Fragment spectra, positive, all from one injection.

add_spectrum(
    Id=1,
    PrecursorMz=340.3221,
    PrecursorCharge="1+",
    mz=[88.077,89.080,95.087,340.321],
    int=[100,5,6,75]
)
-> C21H42NO2+; most likely C21H41NO2 as [M+H]+. No structure assigned. It comes off at 553 s.
Chance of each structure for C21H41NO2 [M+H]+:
- 1-morpholin-4-ylheptadecan-1-one, CCCCCCCCCCCCCCCCC(=O)N1CCOCC1 0.28
- not listed 0.72

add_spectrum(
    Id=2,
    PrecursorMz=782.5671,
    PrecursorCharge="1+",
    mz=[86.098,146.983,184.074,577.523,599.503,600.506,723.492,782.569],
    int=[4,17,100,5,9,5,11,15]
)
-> Fragments: 146.983 C2H5NaO4P+, 86.098 C5H12N+. The ion is C42H82NNaO8P+. Class: Glycerophospholipids. It comes off at 556 s.

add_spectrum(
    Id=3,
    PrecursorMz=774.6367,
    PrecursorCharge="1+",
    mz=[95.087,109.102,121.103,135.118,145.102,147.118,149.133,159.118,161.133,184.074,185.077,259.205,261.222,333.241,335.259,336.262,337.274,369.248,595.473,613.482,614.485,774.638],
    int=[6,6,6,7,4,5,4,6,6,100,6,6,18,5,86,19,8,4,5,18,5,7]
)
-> Fragment formulas: 337.274 C21H37O3+, 335.259 C21H35O3+, 261.222 C18H29O+, 184.074 C5H15NO4P+. [M+H]+ of PC O-36:1, C44H88NO7P (rule-based lipid annotation). It comes off at 569 s.

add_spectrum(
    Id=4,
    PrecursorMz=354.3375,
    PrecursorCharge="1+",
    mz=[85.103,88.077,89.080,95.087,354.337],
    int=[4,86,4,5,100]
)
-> C22H44NO2+; most likely C22H43NO2 as [M+H]+. No structure assigned. It comes off at 569 s.
Chance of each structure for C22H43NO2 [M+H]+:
- 1-morpholin-4-yloctadecan-1-one, CCCCCCCCCCCCCCCCCC(=O)N1CCOCC1 0.27
- not listed 0.73

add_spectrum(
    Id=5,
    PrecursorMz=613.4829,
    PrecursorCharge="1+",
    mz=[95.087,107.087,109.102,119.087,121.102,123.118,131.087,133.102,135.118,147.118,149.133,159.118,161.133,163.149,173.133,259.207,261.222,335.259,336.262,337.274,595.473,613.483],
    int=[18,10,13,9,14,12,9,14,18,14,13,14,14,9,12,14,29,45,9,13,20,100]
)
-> Fragments: 595.473 C39H63O4+, 335.259 C21H35O3+, 261.222 C18H29O+. C39H65O5+; most likely C39H64O5 as [M+H]+. No structure assigned. Class: Glycerolipids. It comes off at 570 s.

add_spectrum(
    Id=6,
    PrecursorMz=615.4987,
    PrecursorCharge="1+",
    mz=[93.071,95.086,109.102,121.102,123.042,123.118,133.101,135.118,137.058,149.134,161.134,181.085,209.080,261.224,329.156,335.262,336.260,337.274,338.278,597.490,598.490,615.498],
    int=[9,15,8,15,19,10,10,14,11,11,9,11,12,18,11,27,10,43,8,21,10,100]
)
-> Fragments: 597.490 C39H65O4+, 337.274 C21H37O3+, 335.262 C21H35O3+, 261.224 C18H29O+, 121.102 C9H13+, 95.086 C7H11+. C39H67O5+; most likely C39H66O5 as [M+H]+. No structure assigned. Class: Glycerolipids. It comes off at 588 s.

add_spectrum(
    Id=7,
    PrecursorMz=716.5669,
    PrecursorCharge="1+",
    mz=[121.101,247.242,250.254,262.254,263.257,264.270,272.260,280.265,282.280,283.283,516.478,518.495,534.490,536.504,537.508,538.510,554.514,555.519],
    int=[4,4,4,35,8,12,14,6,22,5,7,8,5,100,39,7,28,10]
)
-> C40H78NO9+; most likely C40H77NO9 as [M+H]+. No structure assigned. Class: Sphingolipids. It comes off at 599 s.

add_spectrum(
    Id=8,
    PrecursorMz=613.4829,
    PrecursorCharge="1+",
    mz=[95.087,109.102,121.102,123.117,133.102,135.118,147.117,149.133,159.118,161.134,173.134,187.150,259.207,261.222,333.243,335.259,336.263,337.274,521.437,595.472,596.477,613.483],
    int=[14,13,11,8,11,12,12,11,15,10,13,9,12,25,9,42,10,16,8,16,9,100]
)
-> Assigned ions: 595.472 C39H63O4+, 337.274 C21H37O3+, 335.259 C21H35O3+, 261.222 C18H29O+, 159.118 C12H15+, 95.087 C7H11+. C39H65O5+; most likely C39H64O5 as [M+H]+. No structure assigned. Class: Glycerolipids. It comes off at 600 s.

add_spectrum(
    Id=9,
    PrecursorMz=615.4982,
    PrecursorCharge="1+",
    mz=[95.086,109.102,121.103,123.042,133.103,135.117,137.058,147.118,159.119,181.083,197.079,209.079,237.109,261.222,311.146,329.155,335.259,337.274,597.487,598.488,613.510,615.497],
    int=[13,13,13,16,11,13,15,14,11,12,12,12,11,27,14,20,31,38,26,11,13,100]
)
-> Fragments: 337.274 C21H37O3+, 335.259 C21H35O3+. C39H67O5+; most likely C39H66O5 as [M+H]+. No structure assigned. Class: Glycerolipids. It comes off at 620 s.

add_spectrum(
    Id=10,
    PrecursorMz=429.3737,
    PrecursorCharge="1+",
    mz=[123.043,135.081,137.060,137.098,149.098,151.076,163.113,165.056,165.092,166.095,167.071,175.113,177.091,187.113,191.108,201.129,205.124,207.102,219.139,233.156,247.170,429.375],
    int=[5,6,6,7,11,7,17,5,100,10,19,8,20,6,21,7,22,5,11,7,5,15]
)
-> Main product ions: 205.124 C13H17O2+, 191.108 C12H15O2+, 177.091 C11H13O2+, 165.092 C10H13O2+. The ion is C29H49O2+. Class: Prenol lipids. It comes off at 632 s.
Chance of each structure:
- Cc1c(C)c2c(c(C)c1O)C=CC(C)(CCCC(C)CCCC(C)CCCC(C)C)O2 as [M+H]+ 0.12
- Tocopherylquinone, CC1=C(C)C(=O)C(CCC(C)(O)CCCC(C)CCCC(C)CCCC(C)C)=C(C)C1=O as [M+H-H2O]+ 0.09
- Cc1c(C)c2c(c(C)c1O)CCC(C)(CCCC(C)CCCC(C)CCCC(C)(C)O)O2 as [M+H-H2O]+ 0.04
- 13-hydroxy-alpha-tocopherol, Cc1c(C)c2c(c(C)c1O)CCC(C)(CCCC(C)CCCC(C)CCCC(C)CO)O2 as [M+H-H2O]+ 0.03
- not listed 0.72

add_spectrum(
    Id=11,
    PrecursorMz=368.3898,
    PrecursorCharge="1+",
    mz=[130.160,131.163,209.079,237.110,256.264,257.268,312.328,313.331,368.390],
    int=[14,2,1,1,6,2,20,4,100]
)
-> Fragments: 312.328 C20H42NO+, 130.160 C8H20N+. C24H50NO+; most likely C24H49NO as [M+H]+. No structure assigned. Class: Fatty Acyls. It comes off at 633 s.
Chance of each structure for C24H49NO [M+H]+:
- N,N-dibutylhexadecanamide, CCCCCCCCCCCCCCCC(=O)N(CCCC)CCCC 0.29
- CCCCCCCCCCCCCCCC(=O)N(CC(C)C)CC(C)C (in silico) 0.10
- not listed 0.61

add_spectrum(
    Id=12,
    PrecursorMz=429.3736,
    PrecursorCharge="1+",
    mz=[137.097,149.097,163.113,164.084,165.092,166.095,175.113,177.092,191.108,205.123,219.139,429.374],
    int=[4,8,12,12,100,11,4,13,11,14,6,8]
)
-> Fragment formulas: 205.123 C13H17O2+, 177.092 C11H13O2+, 165.092 C10H13O2+, 163.113 C11H15O+. C29H49O2+; most likely C29H48O2 as [M+H]+. No structure assigned. Class: Prenol lipids. It comes off at 658 s.
Chance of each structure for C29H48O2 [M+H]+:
- C=C(C)CCCC(C)CCCC(C)CCCC1(C)CCc2c(C)c(O)c(C)c(C)c2O1 0.30
- C=C(C)C(CCC(C)CCCC(C)C)CCC1(C)CCc2c(C)c(O)c(C)c(C)c2O1 0.03
- not listed 0.67

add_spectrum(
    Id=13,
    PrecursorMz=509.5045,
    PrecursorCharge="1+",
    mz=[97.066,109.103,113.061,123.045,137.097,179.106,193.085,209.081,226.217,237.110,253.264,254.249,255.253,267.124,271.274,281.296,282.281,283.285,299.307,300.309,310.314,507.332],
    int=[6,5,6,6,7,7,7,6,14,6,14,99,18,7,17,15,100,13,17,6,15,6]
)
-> C32H65N2O2+; most likely C32H64N2O2 as [M+H]+. No structure assigned. Class: Fatty Acyls. It comes off at 661 s.
Chance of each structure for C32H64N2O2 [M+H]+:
- N-[2-(tetradecanoylamino)ethyl]hexadecanamide, CCCCCCCCCCCCCCCC(=O)NCCNC(=O)CCCCCCCCCCCCC 0.50
- not listed 0.50

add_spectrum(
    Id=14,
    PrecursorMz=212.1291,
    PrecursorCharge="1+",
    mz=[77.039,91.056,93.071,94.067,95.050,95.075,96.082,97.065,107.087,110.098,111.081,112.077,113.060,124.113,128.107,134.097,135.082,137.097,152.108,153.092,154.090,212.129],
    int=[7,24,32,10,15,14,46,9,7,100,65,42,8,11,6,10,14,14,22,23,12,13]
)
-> Fragments: 112.077 C6H10NO+, 111.081 C7H11O+, 110.098 C7H12N+, 96.082 C6H10N+, 93.071 C7H9+, 91.056 C7H7+. The ion is C11H18NO3+. It comes off at 789 s.

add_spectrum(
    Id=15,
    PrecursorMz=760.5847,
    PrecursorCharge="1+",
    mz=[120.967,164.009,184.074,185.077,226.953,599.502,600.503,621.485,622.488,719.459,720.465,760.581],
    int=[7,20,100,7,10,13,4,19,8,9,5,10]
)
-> Level 3: PC 34:1 | C42H82NO8P | [M+H]+. It comes off at 789 s.

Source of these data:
Source given for the study: food metagenome
Acquired on: maXis
Preparation in this study: Ethanol extraction; C18 reversed-phase UHPLC; Bruker maXis Impact QTOF, positive polarity, LC-MS and LC-MS/MS.
Extract: ethanol
Food: bean dish
Material: food
Method: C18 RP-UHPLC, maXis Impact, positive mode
Setting: Amazon food
Title: UrbanizationGradient Foods
Tags: food, amazon
